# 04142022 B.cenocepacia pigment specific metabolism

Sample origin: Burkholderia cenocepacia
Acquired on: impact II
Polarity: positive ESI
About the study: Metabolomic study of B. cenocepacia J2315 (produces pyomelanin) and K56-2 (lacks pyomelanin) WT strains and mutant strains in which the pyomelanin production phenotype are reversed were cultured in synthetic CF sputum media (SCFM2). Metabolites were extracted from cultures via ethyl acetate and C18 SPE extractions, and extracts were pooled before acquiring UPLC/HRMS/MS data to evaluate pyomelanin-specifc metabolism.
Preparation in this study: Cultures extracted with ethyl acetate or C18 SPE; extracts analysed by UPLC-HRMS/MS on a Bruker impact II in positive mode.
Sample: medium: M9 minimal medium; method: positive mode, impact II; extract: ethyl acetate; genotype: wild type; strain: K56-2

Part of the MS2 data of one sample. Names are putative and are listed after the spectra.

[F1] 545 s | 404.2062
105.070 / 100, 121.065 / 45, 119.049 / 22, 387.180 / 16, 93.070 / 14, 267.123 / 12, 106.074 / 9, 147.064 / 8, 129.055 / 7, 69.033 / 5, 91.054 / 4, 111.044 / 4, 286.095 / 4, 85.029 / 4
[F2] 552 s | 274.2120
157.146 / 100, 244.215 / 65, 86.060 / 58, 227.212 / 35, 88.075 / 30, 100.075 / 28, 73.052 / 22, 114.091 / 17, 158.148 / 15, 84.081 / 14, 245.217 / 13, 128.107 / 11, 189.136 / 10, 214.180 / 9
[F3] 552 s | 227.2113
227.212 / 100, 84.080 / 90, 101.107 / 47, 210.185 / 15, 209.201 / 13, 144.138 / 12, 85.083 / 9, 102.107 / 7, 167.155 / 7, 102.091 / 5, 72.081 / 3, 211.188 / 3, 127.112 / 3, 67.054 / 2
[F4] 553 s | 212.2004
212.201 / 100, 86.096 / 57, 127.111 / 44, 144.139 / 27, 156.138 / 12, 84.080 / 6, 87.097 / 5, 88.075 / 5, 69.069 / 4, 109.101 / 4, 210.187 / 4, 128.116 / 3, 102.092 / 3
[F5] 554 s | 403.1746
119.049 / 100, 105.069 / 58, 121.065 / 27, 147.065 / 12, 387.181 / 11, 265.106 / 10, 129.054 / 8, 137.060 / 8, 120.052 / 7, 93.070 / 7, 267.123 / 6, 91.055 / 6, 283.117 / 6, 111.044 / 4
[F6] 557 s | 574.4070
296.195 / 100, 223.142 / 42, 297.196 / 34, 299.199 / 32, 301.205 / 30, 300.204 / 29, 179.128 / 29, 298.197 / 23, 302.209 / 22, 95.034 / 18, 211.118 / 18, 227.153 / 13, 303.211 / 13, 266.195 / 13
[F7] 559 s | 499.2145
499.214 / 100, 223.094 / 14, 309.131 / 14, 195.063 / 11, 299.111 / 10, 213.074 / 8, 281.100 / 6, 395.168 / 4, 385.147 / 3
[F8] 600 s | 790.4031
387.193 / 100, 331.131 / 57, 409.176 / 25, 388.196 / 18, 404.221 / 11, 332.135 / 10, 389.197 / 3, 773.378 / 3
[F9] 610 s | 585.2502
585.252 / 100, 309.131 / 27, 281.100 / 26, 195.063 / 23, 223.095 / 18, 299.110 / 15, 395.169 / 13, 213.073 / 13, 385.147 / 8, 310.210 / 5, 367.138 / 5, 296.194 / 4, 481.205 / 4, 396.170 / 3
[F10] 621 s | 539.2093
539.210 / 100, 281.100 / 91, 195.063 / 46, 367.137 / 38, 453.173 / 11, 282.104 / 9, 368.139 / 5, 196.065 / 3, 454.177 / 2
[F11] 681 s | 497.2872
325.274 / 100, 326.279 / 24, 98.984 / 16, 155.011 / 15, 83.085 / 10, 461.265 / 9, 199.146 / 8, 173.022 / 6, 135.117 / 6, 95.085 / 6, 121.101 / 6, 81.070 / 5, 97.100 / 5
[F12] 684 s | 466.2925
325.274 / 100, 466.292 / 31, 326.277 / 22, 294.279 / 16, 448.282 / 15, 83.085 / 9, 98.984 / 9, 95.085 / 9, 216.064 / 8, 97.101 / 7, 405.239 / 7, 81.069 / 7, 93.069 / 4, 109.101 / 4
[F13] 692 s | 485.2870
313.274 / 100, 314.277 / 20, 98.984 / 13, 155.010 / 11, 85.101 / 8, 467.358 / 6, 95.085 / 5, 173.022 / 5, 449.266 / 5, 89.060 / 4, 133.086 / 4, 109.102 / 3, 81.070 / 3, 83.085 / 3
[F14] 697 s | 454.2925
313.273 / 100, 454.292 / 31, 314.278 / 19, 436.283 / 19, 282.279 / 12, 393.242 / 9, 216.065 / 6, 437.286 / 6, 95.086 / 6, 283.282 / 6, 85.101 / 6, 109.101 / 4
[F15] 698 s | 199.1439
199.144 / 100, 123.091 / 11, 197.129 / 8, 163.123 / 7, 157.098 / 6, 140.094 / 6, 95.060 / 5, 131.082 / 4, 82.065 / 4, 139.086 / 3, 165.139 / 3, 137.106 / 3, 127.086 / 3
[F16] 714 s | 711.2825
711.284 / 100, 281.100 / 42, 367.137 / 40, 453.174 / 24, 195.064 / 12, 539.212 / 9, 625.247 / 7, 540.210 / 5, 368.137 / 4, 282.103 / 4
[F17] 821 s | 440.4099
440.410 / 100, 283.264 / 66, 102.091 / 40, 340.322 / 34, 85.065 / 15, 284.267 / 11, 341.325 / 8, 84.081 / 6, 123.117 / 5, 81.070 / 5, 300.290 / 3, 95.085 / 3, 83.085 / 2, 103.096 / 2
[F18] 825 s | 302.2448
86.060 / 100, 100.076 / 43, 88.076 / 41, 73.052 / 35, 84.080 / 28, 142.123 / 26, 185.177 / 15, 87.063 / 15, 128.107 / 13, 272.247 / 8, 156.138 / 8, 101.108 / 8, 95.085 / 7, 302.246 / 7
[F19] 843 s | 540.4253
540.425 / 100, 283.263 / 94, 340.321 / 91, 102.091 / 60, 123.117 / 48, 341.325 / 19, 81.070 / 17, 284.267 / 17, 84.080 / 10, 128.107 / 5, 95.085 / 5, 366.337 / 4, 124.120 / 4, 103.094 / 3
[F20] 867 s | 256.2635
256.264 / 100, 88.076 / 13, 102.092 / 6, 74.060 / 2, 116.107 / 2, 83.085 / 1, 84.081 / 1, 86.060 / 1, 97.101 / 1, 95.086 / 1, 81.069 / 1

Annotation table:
F1 (404.2062): Ion C22H30NO6+, likely [M+NH4]+ of C22H26O6; structure open.
Ranked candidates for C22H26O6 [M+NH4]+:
  Cc1ccc(C2OC3COC(c4ccc(C)cc4)OC3C(C(O)CO)O2)cc1, p=47%
  Cc1ccc(C2OCC(C(O)C(O)C3COC(c4ccc(C)cc4)O3)O2)cc1, p=9%
  Cc1ccccc1C1OC2COC(c3ccccc3C)OC2C(C(O)CO)O1, p=4%
  Cc1ccc(C2OCC(C3OC(c4ccc(C)cc4)OC3C(O)CO)O2)cc1, p=3%
  not listed, p=37%
F2 (274.2120): Level 2: Fragin | C13H27N3O3 | [M+H]+ | CCCCCCCC(=O)NCC(C(C)C)[N+]([O-])=NO. Belongs to Organic nitrogen compounds > Organonitrogen compounds.
F3 (227.2113): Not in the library, but it fragments like a known compound (CCCCCCCC(=O)NCCCCCN) offset by -2.0157 = -H2. That gives C13H26N2O ([M+H]+). Reads as two fewer hydrogens (one more ring or double bond). The link is tentative. Co-elutes with F2, which gives this ion as a fragment: possibly formed in the source.
F4 (212.2004): Ion C13H26NO+, likely [M+H]+ of C13H25NO; structure open.
Ranked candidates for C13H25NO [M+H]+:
  C=CCCCNC(=O)CCCCCCC (in silico), p=12%
  1-(2-methylpyrrolidin-1-yl)octan-1-one, CCCCCCCC(=O)N1CCCC1C, p=4%
  not listed, p=84%
F5 (403.1746): Ion C22H27O7+, likely [M+H]+ of C22H26O7; structure open. Likely class: Benzene and substituted derivatives.
Ranked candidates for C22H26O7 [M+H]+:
  Cc1ccc(C2OC3COC(c4ccc(CO)cc4)OC3C(C(O)CO)O2)cc1 (in silico), p=6%
  Cc1ccc(C2OCC3OC(c4ccc(CO)cc4)OC(C(O)CO)C3O2)cc1 (in silico), p=4%
  Cc1ccc(C(=O)OCC(O)C(O)C(O)C2COC(c3ccc(C)cc3)O2)cc1 (in silico), p=4%
  not listed, p=86%
F6 (574.4070): Not annotated.
F7 (499.2145): Ion C22H36NaO11+, likely [M+Na]+ of C22H36O11; structure open. Likely class: Carboxylic acids and derivatives.
Ranked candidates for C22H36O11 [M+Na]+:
  CCOC(=O)CC(C)OC(=O)CC(C)OC(=O)CC(C)OC(=O)CC(C)OC(=O)CC(C)O (in silico), p=20%
  not listed, p=80%
F8 (790.4031): Unassigned.
F9 (585.2502): Ion C26H42NaO13+, likely [M+Na]+ of C26H42O13; structure open. Likely class: Carboxylic acids and derivatives.
Ranked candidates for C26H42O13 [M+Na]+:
  CCOC(=O)CC(C)OC(=O)CC(C)OC(=O)CC(C)OC(=O)CC(C)OC(=O)CC(C)OC(=O)CC(C)O (in silico), p=15%
  not listed, p=85%
F10 (539.2093): Composition C24H36NaO12+; not identified further.
F11 (497.2872): Ion C23H46O9P+, likely [M+H]+ of C23H45O9P; structure open. Likely class: Glycerophospholipids.
F12 (466.2925): [M+H]+ of LPE 17:1, C22H44NO7P (rule-based lipid annotation).
F13 (485.2870): Tentative: LPG 16:0 (C22H45O9P, [M+H]+). Class: lysophosphatidylglycerol.
F14 (454.2925): Fragments are those of a lysophosphatidylethanolamine. Mass fits LPE 16:0, C21H44NO7P, as [M+H]+.
F15 (199.1439): Composition C10H19N2O2+; not identified further.
F16 (711.2825): Composition C32H48NaO16+; not identified further.
F17 (440.4099): Ion C27H54NO3+, likely [M+H]+ of C27H53NO3; structure open.
Ranked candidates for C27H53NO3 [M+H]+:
  CCCCCCCCCCCCCCCC(=O)OCCN1C(C)(C)CC(O)CC1(C)C (in silico), p=20%
  not listed, p=80%
F18 (302.2448): Ion C15H32N3O3+, likely [M+H]+ of C15H31N3O3; structure open.
Ranked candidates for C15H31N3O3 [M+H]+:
  CCCCCCCCCC(=O)NCC(C(C)C)[N+]([O-])=NO (in silico), p=18%
  not listed, p=82%
F19 (540.4253): Ion C31H58NO6+, likely [M+H]+ of C31H57NO6; structure open. Likely class: Fatty Acyls.
Ranked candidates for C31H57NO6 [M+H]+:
  CCCCCCCCCCCCCCCC(=O)OCCN1C(C)(C)CC(OC(=O)CCC(=O)O)CC1(C)C (in silico), p=23%
  not listed, p=77%
F20 (256.2635): Tentative: Palmitamide (C16H33NO, [M+H]+), CCCCCCCCCCCCCCCC(N)=O, or a close isomer. Shorthand FA 16:0 amide. Chain isomers are possible. (Lipids and lipid-like molecules > Fatty Acyls)
